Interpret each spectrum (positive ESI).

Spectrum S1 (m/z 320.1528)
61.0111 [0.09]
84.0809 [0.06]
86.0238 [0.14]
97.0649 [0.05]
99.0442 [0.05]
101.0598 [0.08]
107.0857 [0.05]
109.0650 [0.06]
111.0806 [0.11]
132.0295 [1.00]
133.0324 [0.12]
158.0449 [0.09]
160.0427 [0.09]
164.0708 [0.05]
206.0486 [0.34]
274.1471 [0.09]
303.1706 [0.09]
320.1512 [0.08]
Ion C14H26NO5S+, likely [M+H]+ of C14H25NO5S; structure open. Likely class: Carboxylic acids and derivatives. Estimated probability 0.91. Eluted at 2.7 min.
Peaks:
61.0111: C2H5S+
84.0809: C5H10N+
86.0238: C3H4NO2+
97.0649: C6H9O+
99.0442: C5H7O2+
101.0598: C5H9O2+
107.0857: C8H11+
109.0650: C7H9O+
111.0806: C7H11O+
132.0295: C4H6NO4+ (loss of C10H20OS)
158.0449: C6H8NO4+ (loss of C8H18OS)
160.0427: C6H10NO2S+ (loss of C8H16O3)
164.0708: C9H10NO2+ (loss of C5H16O3S)
206.0486: C7H12NO4S+ (loss of C7H14O)
274.1471: C13H24NO3S+ (loss of CH2O2)
320.1512: C14H26NO5S+ precursor
Structure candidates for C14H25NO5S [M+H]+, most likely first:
CCCCCC(=O)CC(NC(CCSC)C(=O)O)C(=O)O (in silico) 0.17
other 0.83

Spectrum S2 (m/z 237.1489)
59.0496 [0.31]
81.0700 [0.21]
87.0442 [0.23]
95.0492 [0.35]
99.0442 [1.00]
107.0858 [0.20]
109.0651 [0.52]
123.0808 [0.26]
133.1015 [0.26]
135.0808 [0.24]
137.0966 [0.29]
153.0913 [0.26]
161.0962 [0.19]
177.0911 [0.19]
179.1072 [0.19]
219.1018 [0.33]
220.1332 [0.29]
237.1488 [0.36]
Ion formula C14H21O3+; adduct and structure open. Estimated probability 1.00. Eluted at 2.7 min.
Peaks:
59.0496: C3H7O+ (loss of C11H14O2)
81.0700: C6H9+ (loss of C8H12O3)
87.0442: C4H7O2+ (loss of C10H14O)
95.0492: C6H7O+ (loss of C8H14O2)
99.0442: C5H7O2+ (loss of C9H14O)
107.0858: C8H11+ (loss of C6H10O3)
109.0651: C7H9O+ (loss of C7H12O2)
123.0808: C8H11O+ (loss of C6H10O2)
133.1015: C10H13+ (loss of C4H8O3)
135.0808: C9H11O+ (loss of C5H10O2)
137.0966: C9H13O+ (loss of C5H8O2)
153.0913: C9H13O2+ (loss of C5H8O)
161.0962: C11H13O+ (loss of C3H8O2)
177.0911: C11H13O2+ (loss of C3H8O)
179.1072: C11H15O2+ (loss of C3H6O)
237.1488: C14H21O3+ precursor

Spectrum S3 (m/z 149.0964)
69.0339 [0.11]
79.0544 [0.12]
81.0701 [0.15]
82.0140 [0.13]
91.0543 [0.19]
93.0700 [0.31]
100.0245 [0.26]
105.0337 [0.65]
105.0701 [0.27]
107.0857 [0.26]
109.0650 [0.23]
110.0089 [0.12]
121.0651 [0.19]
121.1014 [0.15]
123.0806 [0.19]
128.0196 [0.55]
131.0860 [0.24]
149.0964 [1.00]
Ion formula C10H13O+; adduct and structure open. Estimated probability 1.00. Eluted at 2.7 min.
Peaks:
69.0339: C4H5O+ (loss of C6H8)
79.0544: C6H7+ (loss of C4H6O)
81.0701: C6H9+ (loss of C4H4O)
91.0543: C7H7+ (loss of C3H6O)
93.0700: C7H9+ (loss of C3H4O)
105.0337: C7H5O+ (loss of C3H8)
105.0701: C8H9+ (loss of C2H4O)
107.0857: C8H11+ (loss of C2H2O)
109.0650: C7H9O+ (loss of C3H4)
121.0651: C8H9O+ (loss of C2H4)
121.1014: C9H13+ (loss of CO)
123.0806: C8H11O+ (loss of C2H2)
131.0860: C10H11+ (loss of H2O)
149.0964: C10H13O+ precursor

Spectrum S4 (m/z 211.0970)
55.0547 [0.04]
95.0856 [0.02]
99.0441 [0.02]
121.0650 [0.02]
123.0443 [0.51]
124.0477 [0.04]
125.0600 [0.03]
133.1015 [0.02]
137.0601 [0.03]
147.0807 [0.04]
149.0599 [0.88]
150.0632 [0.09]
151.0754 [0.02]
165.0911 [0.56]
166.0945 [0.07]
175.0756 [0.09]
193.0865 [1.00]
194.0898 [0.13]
Ion C11H15O4+, likely [M+H]+ of C11H14O4; structure open. Estimated probability 1.00. Eluted at 2.7 min.
Peaks:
55.0547: C4H7+ (loss of C7H8O4)
123.0443: C7H7O2+ (loss of C4H8O2)
149.0599: C9H9O2+ (loss of C2H6O2)
165.0911: C10H13O2+ (loss of CH2O2)
175.0756: C11H11O2+ (loss of 2 H2O)
193.0865: C11H13O3+ (loss of H2O)
Structure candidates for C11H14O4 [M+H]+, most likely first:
O=C(O)CCCCc1cc(O)cc(O)c1 0.42
5-34DiHydroxyPhenylValeric acid, O=C(O)CCCCc1ccc(O)c(O)c1 0.08
other 0.50

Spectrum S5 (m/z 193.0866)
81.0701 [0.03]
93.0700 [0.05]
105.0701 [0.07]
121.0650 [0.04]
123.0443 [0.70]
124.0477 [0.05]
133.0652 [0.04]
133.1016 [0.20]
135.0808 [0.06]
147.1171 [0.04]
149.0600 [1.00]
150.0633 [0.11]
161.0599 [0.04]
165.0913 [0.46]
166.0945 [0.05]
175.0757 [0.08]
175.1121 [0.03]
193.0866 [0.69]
Ion formula C11H13O3+; adduct and structure open. Possibly formed in the source. Estimated probability 1.00. Eluted at 2.7 min.
Peaks:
93.0700: C7H9+ (loss of C4H4O3)
105.0701: C8H9+ (loss of C3H4O3)
121.0650: C8H9O+ (loss of C3H4O2)
123.0443: C7H7O2+ (loss of C4H6O)
133.0652: C9H9O+ (loss of C2H4O2)
135.0808: C9H11O+ (loss of C2H2O2)
149.0600: C9H9O2+ (loss of C2H4O)
161.0599: C10H9O2+ (loss of CH4O)
165.0913: C10H13O2+ (loss of CO)
175.0757: C11H11O2+ (loss of H2O)
193.0866: C11H13O3+ precursor

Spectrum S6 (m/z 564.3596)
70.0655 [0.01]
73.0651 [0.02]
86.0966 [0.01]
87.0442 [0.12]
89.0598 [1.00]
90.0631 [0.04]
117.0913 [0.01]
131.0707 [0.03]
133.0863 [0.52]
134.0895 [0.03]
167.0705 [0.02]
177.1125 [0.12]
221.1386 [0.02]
C24H50O13, [M+NH4]+: dodecaethylene glycol or an isomer (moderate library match). OCCOCCOCCOCCOCCOCCOCCOCCOCCOCCOCCOCCO. (Organic oxygen compounds > Organooxygen compounds). Eluted at 2.7 min.
Peaks:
73.0651: C4H9O+
87.0442: C4H7O2+
89.0598: C4H9O2+
117.0913: C6H13O2+
131.0707: C6H11O3+
133.0863: C6H13O3+
177.1125: C8H17O4+
221.1386: C10H21O5+

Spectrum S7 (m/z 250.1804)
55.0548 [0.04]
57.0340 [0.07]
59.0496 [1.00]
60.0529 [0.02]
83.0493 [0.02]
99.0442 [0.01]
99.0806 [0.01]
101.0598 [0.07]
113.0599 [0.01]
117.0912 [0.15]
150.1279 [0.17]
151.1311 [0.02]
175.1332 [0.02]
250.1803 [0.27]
Ion formula C15H24NO2+; adduct and structure open. Estimated probability 1.00. Eluted at 2.7 min.
Peaks:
57.0340: C3H5O+ (loss of C12H19NO)
59.0496: C3H7O+ (loss of C12H17NO)
101.0598: C5H9O2+ (loss of C10H15N)
117.0912: C6H13O2+ (loss of C9H11N)
150.1279: C10H16N+ (loss of C5H8O2)
250.1803: C15H24NO2+ precursor

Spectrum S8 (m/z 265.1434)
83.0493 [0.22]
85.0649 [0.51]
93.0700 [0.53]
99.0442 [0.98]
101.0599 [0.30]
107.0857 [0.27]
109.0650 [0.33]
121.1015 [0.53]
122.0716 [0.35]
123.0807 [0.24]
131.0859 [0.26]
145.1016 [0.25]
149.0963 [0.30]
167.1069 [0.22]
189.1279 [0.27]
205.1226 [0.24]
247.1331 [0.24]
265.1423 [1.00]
The ion is best explained as C15H21O4+. Eluted at 2.7 min.
Peaks:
83.0493: C5H7O+ (loss of C10H14O3)
85.0649: C5H9O+ (loss of C10H12O3)
93.0700: C7H9+ (loss of C8H12O4)
99.0442: C5H7O2+ (loss of C10H14O2)
101.0599: C5H9O2+ (loss of C10H12O2)
107.0857: C8H11+ (loss of C7H10O4)
109.0650: C7H9O+ (loss of C8H12O3)
121.1015: C9H13+ (loss of C6H8O4)
123.0807: C8H11O+ (loss of C7H10O3)
131.0859: C10H11+ (loss of C5H10O4)
145.1016: C11H13+ (loss of C4H8O4)
149.0963: C10H13O+ (loss of C5H8O3)
167.1069: C10H15O2+ (loss of C5H6O2)
189.1279: C13H17O+ (loss of C2H4O3)
205.1226: C13H17O2+ (loss of C2H4O2)
247.1331: C15H19O3+ (loss of H2O)
265.1423: C15H21O4+ precursor

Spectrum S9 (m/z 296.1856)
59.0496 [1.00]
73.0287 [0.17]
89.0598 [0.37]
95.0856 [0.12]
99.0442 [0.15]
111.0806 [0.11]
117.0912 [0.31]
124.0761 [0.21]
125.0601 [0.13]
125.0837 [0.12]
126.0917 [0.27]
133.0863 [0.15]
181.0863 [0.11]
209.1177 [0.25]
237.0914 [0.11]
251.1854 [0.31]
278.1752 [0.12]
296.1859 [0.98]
Ion formula C16H26NO4+; adduct and structure open. Estimated probability 0.97. Eluted at 2.8 min.
Peaks:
59.0496: C3H7O+
73.0287: C3H5O2+
95.0856: C7H11+
99.0442: C5H7O2+ (loss of C11H19NO2)
111.0806: C7H11O+ (loss of C9H15NO3)
117.0912: C6H13O2+ (loss of C10H13NO2)
124.0761: C7H10NO+ (loss of C9H16O3)
125.0601: C7H9O2+ (loss of C9H17NO2)
126.0917: C7H12NO+ (loss of C9H14O3)
181.0863: C10H13O3+ (loss of C6H13NO)
209.1177: C12H17O3+ (loss of C4H9NO)
278.1752: C16H24NO3+ (loss of H2O)
296.1859: C16H26NO4+ precursor

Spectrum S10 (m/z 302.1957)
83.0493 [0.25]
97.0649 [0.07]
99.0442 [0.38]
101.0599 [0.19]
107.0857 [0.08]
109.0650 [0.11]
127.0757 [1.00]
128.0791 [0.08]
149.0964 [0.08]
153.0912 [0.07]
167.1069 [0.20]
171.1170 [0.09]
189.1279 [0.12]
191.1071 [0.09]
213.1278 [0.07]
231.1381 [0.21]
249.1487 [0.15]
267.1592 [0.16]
Ion C15H28NO5+, likely [M+NH4]+ of C15H24O5; structure open. Estimated probability 0.98. Eluted at 2.8 min.
Peaks:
83.0493: C5H7O+
97.0649: C6H9O+
99.0442: C5H7O2+
101.0599: C5H9O2+
107.0857: C8H11+ (loss of C7H17NO5)
109.0650: C7H9O+ (loss of C8H19NO4)
127.0757: C7H11O2+ (loss of C8H17NO3)
149.0964: C10H13O+ (loss of C5H15NO4)
153.0912: C9H13O2+ (loss of C6H15NO3)
167.1069: C10H15O2+ (loss of C5H13NO3)
171.1170: C13H15+ (loss of C2H13NO5)
189.1279: C13H17O+ (loss of C2H11NO4)
191.1071: C12H15O2+ (loss of C3H13NO3)
213.1278: C15H17O+ (loss of H11NO4)
231.1381: C15H19O2+ (loss of H9NO3)
249.1487: C15H21O3+ (loss of 2 H2O + NH3)
267.1592: C15H23O4+ (loss of H2O + NH3)
Structure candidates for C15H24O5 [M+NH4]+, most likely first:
14-hydroxypentadecane-2,5,8,11-tetrone, CC(=O)CCC(=O)CCC(=O)CCC(=O)CCC(C)O 0.15
other 0.85

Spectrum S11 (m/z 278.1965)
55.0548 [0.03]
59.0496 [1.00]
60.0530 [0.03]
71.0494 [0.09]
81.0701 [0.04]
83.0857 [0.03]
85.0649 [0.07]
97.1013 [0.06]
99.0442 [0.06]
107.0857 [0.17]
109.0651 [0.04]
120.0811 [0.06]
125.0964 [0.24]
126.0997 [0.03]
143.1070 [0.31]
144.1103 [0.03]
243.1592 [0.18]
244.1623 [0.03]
Ion C13H28NO5+, likely [M+NH4]+ of C13H24O5; structure open. Estimated probability 0.99. Eluted at 2.8 min.
Peaks:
59.0496: C3H7O+
71.0494: C4H7O+
85.0649: C5H9O+ (loss of C8H19NO4)
97.1013: C7H13+ (loss of C6H15NO5)
99.0442: C5H7O2+ (loss of C8H21NO3)
107.0857: C8H11+ (loss of C5H17NO5)
109.0651: C7H9O+ (loss of C6H19NO4)
125.0964: C8H13O+ (loss of C5H15NO4)
143.1070: C8H15O2+ (loss of C5H13NO3)
243.1592: C13H23O4+ (loss of H2O + NH3)

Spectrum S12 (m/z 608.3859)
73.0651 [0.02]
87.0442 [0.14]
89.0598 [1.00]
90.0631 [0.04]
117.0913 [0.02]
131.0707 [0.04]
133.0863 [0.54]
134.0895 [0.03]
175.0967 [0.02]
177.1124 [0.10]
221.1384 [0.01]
Formula C26H54O14, ion [M+NH4]+. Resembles HO-PEG13-OH (OCCOCCOCCOCCOCCOCCOCCOCCOCCOCCOCCOCCOCCO) but not peak for peak; possibly an isomer. Eluted at 2.8 min.
Peaks:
73.0651: C4H9O+
87.0442: C4H7O2+
89.0598: C4H9O2+
117.0913: C6H13O2+
133.0863: C6H13O3+
177.1124: C8H17O4+
221.1384: C10H21O5+

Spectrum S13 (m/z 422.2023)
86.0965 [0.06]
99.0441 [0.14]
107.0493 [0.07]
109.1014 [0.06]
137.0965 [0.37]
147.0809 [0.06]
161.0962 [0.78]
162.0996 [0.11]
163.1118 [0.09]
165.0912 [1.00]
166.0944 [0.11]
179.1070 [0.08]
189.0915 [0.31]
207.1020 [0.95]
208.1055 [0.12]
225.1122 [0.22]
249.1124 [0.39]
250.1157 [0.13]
Ion C18H32NO10+, likely [M+NH4]+ of C18H28O10; structure open. Estimated probability 0.99. Eluted at 2.8 min.
Peaks:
99.0441: C5H7O2+
107.0493: C7H7O+
109.1014: C8H13+
137.0965: C9H13O+
147.0809: C10H11O+
161.0962: C11H13O+
163.1118: C11H15O+
165.0912: C10H13O2+
179.1070: C11H15O2+
189.0915: C12H13O2+
207.1020: C12H15O3+
225.1122: C12H17O4+ (loss of C6H15NO6)

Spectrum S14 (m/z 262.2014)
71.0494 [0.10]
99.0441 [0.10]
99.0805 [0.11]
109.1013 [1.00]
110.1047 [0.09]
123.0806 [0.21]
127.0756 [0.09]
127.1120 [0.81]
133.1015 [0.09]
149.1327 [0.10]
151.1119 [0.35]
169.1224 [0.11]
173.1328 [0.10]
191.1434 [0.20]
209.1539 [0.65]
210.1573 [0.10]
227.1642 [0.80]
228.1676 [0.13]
Ion C13H28NO4+, likely [M+NH4]+ of C13H24O4; structure open. Estimated probability 0.99. Eluted at 2.8 min.
Peaks:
71.0494: C4H7O+ (loss of C9H21NO3)
99.0441: C5H7O2+ (loss of C8H21NO2)
99.0805: C6H11O+ (loss of C7H17NO3)
109.1013: C8H13+ (loss of C5H15NO4)
123.0806: C8H11O+ (loss of C5H17NO3)
127.0756: C7H11O2+ (loss of C6H17NO2)
127.1120: C8H15O+ (loss of C5H13NO3)
133.1015: C10H13+ (loss of C3H15NO4)
149.1327: C11H17+ (loss of C2H11NO4)
151.1119: C10H15O+ (loss of C3H13NO3)
169.1224: C10H17O2+ (loss of C3H11NO2)
173.1328: C13H17+ (loss of H11NO4)
191.1434: C13H19O+ (loss of H9NO3)
209.1539: C13H21O2+ (loss of 2 H2O + NH3)
227.1642: C13H23O3+ (loss of H2O + NH3)
Structure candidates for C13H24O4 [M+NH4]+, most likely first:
CC(=O)CCC(O)C1(C)CCC(C(C)(C)O)O1 0.11
other 0.89

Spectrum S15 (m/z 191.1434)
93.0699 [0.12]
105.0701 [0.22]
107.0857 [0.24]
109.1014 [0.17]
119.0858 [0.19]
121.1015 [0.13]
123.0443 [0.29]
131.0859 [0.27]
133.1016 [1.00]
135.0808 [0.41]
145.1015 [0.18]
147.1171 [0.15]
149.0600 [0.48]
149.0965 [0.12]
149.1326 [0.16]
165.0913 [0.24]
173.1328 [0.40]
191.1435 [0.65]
Ion formula C13H19O+; adduct and structure open. Estimated probability 1.00. Eluted at 2.8 min.
Peaks:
93.0699: C7H9+ (loss of C6H10O)
105.0701: C8H9+ (loss of C5H10O)
107.0857: C8H11+ (loss of C5H8O)
109.1014: C8H13+ (loss of C5H6O)
119.0858: C9H11+ (loss of C4H8O)
121.1015: C9H13+ (loss of C4H6O)
131.0859: C10H11+ (loss of C3H8O)
133.1016: C10H13+ (loss of C3H6O)
135.0808: C9H11O+ (loss of C4H8)
145.1015: C11H13+ (loss of C2H6O)
147.1171: C11H15+ (loss of C2H4O)
149.0965: C10H13O+ (loss of C3H6)
149.1326: C11H17+ (loss of C2H2O)
173.1328: C13H17+ (loss of H2O)
191.1435: C13H19O+ precursor

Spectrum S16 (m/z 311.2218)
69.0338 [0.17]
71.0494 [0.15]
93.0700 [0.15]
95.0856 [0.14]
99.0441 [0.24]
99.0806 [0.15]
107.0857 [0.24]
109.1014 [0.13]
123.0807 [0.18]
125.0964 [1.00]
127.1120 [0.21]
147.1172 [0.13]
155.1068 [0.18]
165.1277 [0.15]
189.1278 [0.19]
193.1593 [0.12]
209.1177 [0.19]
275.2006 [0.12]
Ion formula C18H31O4+; adduct and structure open. Estimated probability 1.00. Eluted at 2.8 min.
Peaks:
69.0338: C4H5O+
71.0494: C4H7O+
93.0700: C7H9+
95.0856: C7H11+
99.0441: C5H7O2+
99.0806: C6H11O+
107.0857: C8H11+
109.1014: C8H13+
123.0807: C8H11O+ (loss of C10H20O3)
125.0964: C8H13O+ (loss of C10H18O3)
127.1120: C8H15O+ (loss of C10H16O3)
147.1172: C11H15+ (loss of C7H16O4)
155.1068: C9H15O2+ (loss of C9H16O2)
165.1277: C11H17O+ (loss of C7H14O3)
193.1593: C13H21O+ (loss of C5H10O3)
209.1177: C12H17O3+ (loss of C6H14O)
275.2006: C18H27O2+ (loss of 2 H2O)

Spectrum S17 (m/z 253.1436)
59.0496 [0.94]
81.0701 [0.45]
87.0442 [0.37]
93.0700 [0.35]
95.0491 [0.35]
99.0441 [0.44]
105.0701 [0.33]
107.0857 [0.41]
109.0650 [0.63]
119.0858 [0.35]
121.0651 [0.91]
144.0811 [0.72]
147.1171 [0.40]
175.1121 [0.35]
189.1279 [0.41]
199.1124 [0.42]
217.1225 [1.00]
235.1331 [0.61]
Ion formula C14H21O4+; adduct and structure open. Estimated probability 1.00. Eluted at 2.8 min.
Peaks:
59.0496: C3H7O+ (loss of C11H14O3)
81.0701: C6H9+ (loss of C8H12O4)
87.0442: C4H7O2+ (loss of C10H14O2)
93.0700: C7H9+ (loss of C7H12O4)
95.0491: C6H7O+ (loss of C8H14O3)
99.0441: C5H7O2+ (loss of C9H14O2)
105.0701: C8H9+ (loss of C6H12O4)
107.0857: C8H11+ (loss of C6H10O4)
109.0650: C7H9O+ (loss of C7H12O3)
119.0858: C9H11+ (loss of C5H10O4)
121.0651: C8H9O+ (loss of C6H12O3)
147.1171: C11H15+ (loss of C3H6O4)
175.1121: C12H15O+ (loss of C2H6O3)
189.1279: C13H17O+ (loss of CH2O2 + H2O)
199.1124: C14H15O+ (loss of 3 H2O)
217.1225: C14H17O2+ (loss of 2 H2O)
235.1331: C14H19O3+ (loss of H2O)

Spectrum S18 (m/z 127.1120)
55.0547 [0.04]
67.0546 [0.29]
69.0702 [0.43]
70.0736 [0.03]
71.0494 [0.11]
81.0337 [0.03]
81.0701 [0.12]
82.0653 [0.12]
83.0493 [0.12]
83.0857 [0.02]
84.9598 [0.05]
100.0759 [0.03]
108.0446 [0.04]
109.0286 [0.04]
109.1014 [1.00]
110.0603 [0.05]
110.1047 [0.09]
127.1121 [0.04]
Ion formula C8H15O+; adduct and structure open. Estimated probability 1.00. Eluted at 2.8 min.
Peaks:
67.0546: C5H7+ (loss of C3H8O)
69.0702: C5H9+ (loss of C3H6O)
71.0494: C4H7O+ (loss of C4H8)
81.0701: C6H9+ (loss of C2H6O)
83.0493: C5H7O+ (loss of C3H8)
109.1014: C8H13+ (loss of H2O)
127.1121: C8H15O+ precursor
Structure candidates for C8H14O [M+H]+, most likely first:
sulcatone, CC(=O)CCC=C(C)C 0.17
5-Octen-2-one, CCC=CCCC(C)=O 0.05
5-Methyl-5-hepten-2-one, CC=C(C)CCC(C)=O 0.05
other 0.73

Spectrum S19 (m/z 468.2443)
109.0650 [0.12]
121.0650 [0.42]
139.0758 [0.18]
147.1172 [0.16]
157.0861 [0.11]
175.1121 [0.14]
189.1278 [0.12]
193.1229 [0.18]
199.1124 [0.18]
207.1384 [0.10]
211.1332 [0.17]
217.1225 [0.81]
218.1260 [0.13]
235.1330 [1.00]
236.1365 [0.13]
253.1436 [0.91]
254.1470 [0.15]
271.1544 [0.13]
Ion C20H38NO11+, likely [M+NH4]+ of C20H34O11; structure open. Estimated probability 0.99. Eluted at 2.8 min.
Peaks:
109.0650: C7H9O+
121.0650: C8H9O+
139.0758: C8H11O2+
147.1172: C11H15+
157.0861: C8H13O3+
175.1121: C12H15O+
189.1278: C13H17O+
193.1229: C12H17O2+
199.1124: C14H15O+
207.1384: C13H19O2+
211.1332: C12H19O3+
217.1225: C14H17O2+
235.1330: C14H19O3+
253.1436: C14H21O4+
271.1544: C14H23O5+ (loss of C6H15NO6)

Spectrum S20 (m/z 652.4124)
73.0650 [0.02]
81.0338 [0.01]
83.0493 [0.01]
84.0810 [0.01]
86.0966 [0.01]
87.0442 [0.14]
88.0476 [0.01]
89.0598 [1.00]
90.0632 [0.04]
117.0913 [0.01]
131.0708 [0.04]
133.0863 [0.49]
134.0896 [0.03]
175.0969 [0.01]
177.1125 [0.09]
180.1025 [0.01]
Formula C28H58O15, ion [M+NH4]+. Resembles HO-PEG14-OH (C(COCCOCCOCCOCCOCCOCCOCCOCCOCCOCCO)OCCOCCOCCO) but not peak for peak; possibly an isomer. Eluted at 2.8 min.
Peaks:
73.0650: C4H9O+
87.0442: C4H7O2+
89.0598: C4H9O2+
117.0913: C6H13O2+
131.0708: C6H11O3+
133.0863: C6H13O3+
175.0969: C8H15O4+
177.1125: C8H17O4+

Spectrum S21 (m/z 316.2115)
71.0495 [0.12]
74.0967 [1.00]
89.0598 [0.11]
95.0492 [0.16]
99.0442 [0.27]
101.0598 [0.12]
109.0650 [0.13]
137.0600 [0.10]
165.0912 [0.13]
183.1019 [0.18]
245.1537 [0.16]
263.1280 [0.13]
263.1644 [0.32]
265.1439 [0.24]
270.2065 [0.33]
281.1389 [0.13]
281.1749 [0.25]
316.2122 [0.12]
Ion formula C16H30NO5+; adduct and structure open. Estimated probability 0.99. Eluted at 2.8 min.
Peaks:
71.0495: C4H7O+
89.0598: C4H9O2+
95.0492: C6H7O+
99.0442: C5H7O2+
101.0598: C5H9O2+
109.0650: C7H9O+
137.0600: C8H9O2+ (loss of C8H21NO3)
165.0912: C10H13O2+ (loss of C6H17NO3)
183.1019: C10H15O3+ (loss of C6H15NO2)
245.1537: C16H21O2+ (loss of H9NO3)
263.1644: C16H23O3+ (loss of 2 H2O + NH3)
270.2065: C15H28NO3+ (loss of CH2O2)
281.1749: C16H25O4+ (loss of H2O + NH3)
316.2122: C16H30NO5+ precursor

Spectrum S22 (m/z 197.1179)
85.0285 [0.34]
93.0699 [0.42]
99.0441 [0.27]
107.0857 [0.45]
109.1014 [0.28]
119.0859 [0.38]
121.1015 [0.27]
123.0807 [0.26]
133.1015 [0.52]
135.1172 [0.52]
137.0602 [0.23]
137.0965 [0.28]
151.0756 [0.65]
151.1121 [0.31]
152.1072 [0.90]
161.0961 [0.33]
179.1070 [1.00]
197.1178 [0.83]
Ion formula C11H17O3+; adduct and structure open. Estimated probability 0.92. Eluted at 2.8 min.
Peaks:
85.0285: C4H5O2+ (loss of C7H12O)
93.0699: C7H9+ (loss of C4H8O3)
99.0441: C5H7O2+ (loss of C6H10O)
107.0857: C8H11+ (loss of C3H6O3)
109.1014: C8H13+ (loss of C3H4O3)
119.0859: C9H11+ (loss of C2H6O3)
121.1015: C9H13+ (loss of C2H4O3)
123.0807: C8H11O+ (loss of C3H6O2)
133.1015: C10H13+ (loss of CH2O2 + H2O)
135.1172: C10H15+ (loss of CH2O3)
137.0602: C8H9O2+ (loss of C3H8O)
137.0965: C9H13O+ (loss of C2H4O2)
151.0756: C9H11O2+ (loss of C2H6O)
151.1121: C10H15O+ (loss of CH2O2)
161.0961: C11H13O+ (loss of 2 H2O)
179.1070: C11H15O2+ (loss of H2O)
197.1178: C11H17O3+ precursor
Structure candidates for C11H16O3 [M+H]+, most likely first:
Loliolide, CC1(C)CC(O)CC2(C)OC(=O)C=C12 0.19
other 0.81

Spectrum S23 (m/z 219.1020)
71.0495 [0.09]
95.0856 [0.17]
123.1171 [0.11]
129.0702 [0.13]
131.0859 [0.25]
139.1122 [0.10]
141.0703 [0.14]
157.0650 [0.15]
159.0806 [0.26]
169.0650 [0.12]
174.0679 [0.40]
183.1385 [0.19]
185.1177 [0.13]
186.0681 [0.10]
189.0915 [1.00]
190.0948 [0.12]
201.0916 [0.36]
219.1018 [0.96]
Ion formula C13H15O3+; adduct and structure open. Estimated probability 1.00. Eluted at 2.9 min.
Peaks:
71.0495: C4H7O+ (loss of C9H8O2)
95.0856: C7H11+ (loss of C6H4O3)
129.0702: C10H9+ (loss of C3H6O3)
131.0859: C10H11+ (loss of C3H4O3)
141.0703: C11H9+ (loss of C2H6O3)
157.0650: C11H9O+ (loss of C2H6O2)
159.0806: C11H11O+ (loss of C2H4O2)
169.0650: C12H9O+ (loss of CH6O2)
174.0679: C11H10O2+•
189.0915: C12H13O2+ (loss of CH2O)
201.0916: C13H13O2+ (loss of H2O)
219.1018: C13H15O3+ precursor

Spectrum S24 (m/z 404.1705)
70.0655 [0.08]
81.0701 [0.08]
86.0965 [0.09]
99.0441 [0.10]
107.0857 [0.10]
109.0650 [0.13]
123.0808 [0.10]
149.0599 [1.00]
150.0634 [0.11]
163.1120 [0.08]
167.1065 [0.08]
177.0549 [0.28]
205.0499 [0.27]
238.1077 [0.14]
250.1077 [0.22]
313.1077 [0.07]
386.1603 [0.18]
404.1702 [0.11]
Ion formula C21H26NO7+; adduct and structure open. Estimated probability 0.96. Eluted at 2.9 min.
Peaks:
70.0655: C4H8N+
81.0701: C6H9+
86.0965: C5H12N+
99.0441: C5H7O2+
107.0857: C8H11+
109.0650: C7H9O+
123.0808: C8H11O+
149.0599: C9H9O2+
163.1120: C11H15O+
167.1065: C10H15O2+
177.0549: C10H9O3+
205.0499: C11H9O4+ (loss of C10H17NO3)
238.1077: C12H16NO4+ (loss of C9H10O3)
250.1077: C13H16NO4+ (loss of C8H10O3)
313.1077: C18H17O5+ (loss of C3H9NO2)
386.1603: C21H24NO6+ (loss of H2O)
404.1702: C21H26NO7+ precursor

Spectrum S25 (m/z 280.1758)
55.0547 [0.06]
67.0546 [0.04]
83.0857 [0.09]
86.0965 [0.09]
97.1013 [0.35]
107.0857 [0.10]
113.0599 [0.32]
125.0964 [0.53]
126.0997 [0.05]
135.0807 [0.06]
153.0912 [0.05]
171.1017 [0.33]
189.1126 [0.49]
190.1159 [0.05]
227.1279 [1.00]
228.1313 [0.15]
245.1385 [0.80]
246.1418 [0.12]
Ion C12H26NO6+, likely [M+NH4]+ of C12H22O6; structure open. Estimated probability 1.00. Eluted at 2.9 min.
Peaks:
55.0547: C4H7+
67.0546: C5H7+
83.0857: C6H11+ (loss of C6H15NO6)
97.1013: C7H13+ (loss of C5H13NO6)
107.0857: C8H11+ (loss of C4H15NO6)
113.0599: C6H9O2+ (loss of C6H17NO4)
125.0964: C8H13O+ (loss of C4H13NO5)
135.0807: C9H11O+ (loss of C3H15NO5)
153.0912: C9H13O2+ (loss of C3H13NO4)
171.1017: C9H15O3+ (loss of C3H11NO3)
189.1126: C9H17O4+ (loss of C3H9NO2)
227.1279: C12H19O4+ (loss of 2 H2O + NH3)
245.1385: C12H21O5+ (loss of H2O + NH3)

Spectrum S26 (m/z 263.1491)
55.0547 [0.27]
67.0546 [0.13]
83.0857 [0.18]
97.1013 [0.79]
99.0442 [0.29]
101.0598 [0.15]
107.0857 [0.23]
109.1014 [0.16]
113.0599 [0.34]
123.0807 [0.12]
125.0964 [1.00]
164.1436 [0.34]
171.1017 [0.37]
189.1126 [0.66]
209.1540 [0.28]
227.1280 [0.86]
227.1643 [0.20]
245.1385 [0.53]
[M+H]+ of C12H22O6. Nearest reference: MG 9:1;O2; the fit is partial. Belongs to monoacylglycerol. Eluted at 2.9 min.
Peaks:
55.0547: C4H7+
67.0546: C5H7+ (loss of C7H16O6)
83.0857: C6H11+ (loss of C6H12O6)
97.1013: C7H13+ (loss of C5H10O6)
107.0857: C8H11+ (loss of C4H12O6)
109.1014: C8H13+ (loss of C4H10O6)
125.0964: C8H13O+ (loss of C4H10O5)
171.1017: C9H15O3+ (loss of C3H8O3)
189.1126: C9H17O4+ (loss of C3H6O2)
227.1280: C12H19O4+ (loss of 2 H2O)
245.1385: C12H21O5+ (loss of H2O)

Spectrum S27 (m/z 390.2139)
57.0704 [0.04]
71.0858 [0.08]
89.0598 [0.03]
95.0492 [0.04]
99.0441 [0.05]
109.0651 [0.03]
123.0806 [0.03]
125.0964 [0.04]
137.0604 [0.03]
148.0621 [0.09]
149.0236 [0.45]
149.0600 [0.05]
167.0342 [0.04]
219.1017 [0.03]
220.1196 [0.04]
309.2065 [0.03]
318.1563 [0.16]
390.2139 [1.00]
Level 4: C19H27N5O4 | [M+H]+. Eluted at 2.9 min.
Peaks:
57.0704: C4H9+
71.0858: C5H11+
95.0492: C6H7O+
99.0441: C5H7O2+
109.0651: C7H9O+
123.0806: C8H11O+
125.0964: C8H13O+
137.0604: C8H9O2+
148.0621: C6H6N5+
149.0236: C8H5O3+
149.0600: C9H9O2+
167.0342: C8H7O4+
219.1017: C13H15O3+ (loss of C6H13N5O)
220.1196: C10H14N5O+ (loss of C9H14O3)
318.1563: C15H20N5O3+ (loss of C4H8O)
390.2139: C19H28N5O4+ precursor

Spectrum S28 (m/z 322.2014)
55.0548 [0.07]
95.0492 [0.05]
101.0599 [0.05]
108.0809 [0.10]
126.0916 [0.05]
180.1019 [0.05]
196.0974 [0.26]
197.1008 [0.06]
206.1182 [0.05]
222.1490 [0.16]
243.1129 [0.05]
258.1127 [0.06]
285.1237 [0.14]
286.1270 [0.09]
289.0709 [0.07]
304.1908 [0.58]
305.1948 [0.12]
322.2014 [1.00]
Ion C18H28NO4+, likely [M+H]+ of C18H27NO4; structure open. Estimated probability 0.80. Eluted at 2.9 min.
Peaks:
55.0548: C4H7+
95.0492: C6H7O+
101.0599: C5H9O2+
108.0809: C7H10N+
126.0916: C7H12NO+ (loss of C11H16O3)
180.1019: C10H14NO2+ (loss of C8H14O2)
196.0974: C10H14NO3+ (loss of C8H14O)
206.1182: C12H16NO2+ (loss of C6H12O2)
222.1490: C13H20NO2+ (loss of C5H8O2)
304.1908: C18H26NO3+ (loss of H2O)
322.2014: C18H28NO4+ precursor

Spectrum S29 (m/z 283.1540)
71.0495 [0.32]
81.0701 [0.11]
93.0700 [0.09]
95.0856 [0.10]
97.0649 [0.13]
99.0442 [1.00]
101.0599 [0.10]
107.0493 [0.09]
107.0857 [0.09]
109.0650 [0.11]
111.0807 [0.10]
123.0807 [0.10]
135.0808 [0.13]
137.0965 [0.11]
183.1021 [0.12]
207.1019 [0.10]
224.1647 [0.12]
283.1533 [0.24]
Ion formula C15H23O5+; adduct and structure open. Estimated probability 0.99. Eluted at 3.0 min.
Peaks:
71.0495: C4H7O+
81.0701: C6H9+
93.0700: C7H9+ (loss of C8H14O5)
95.0856: C7H11+ (loss of C8H12O5)
97.0649: C6H9O+ (loss of C9H14O4)
99.0442: C5H7O2+ (loss of C10H16O3)
101.0599: C5H9O2+ (loss of C10H14O3)
107.0493: C7H7O+ (loss of C8H16O4)
107.0857: C8H11+ (loss of C7H12O5)
109.0650: C7H9O+ (loss of C8H14O4)
111.0807: C7H11O+ (loss of C8H12O4)
123.0807: C8H11O+ (loss of C7H12O4)
135.0808: C9H11O+ (loss of C6H12O4)
137.0965: C9H13O+ (loss of C6H10O4)
183.1021: C10H15O3+ (loss of C5H8O2)
207.1019: C12H15O3+ (loss of C3H8O2)
283.1533: C15H23O5+ precursor

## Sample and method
Organism or sample type: Homo sapiens
Acquired on: Q Exactive
Study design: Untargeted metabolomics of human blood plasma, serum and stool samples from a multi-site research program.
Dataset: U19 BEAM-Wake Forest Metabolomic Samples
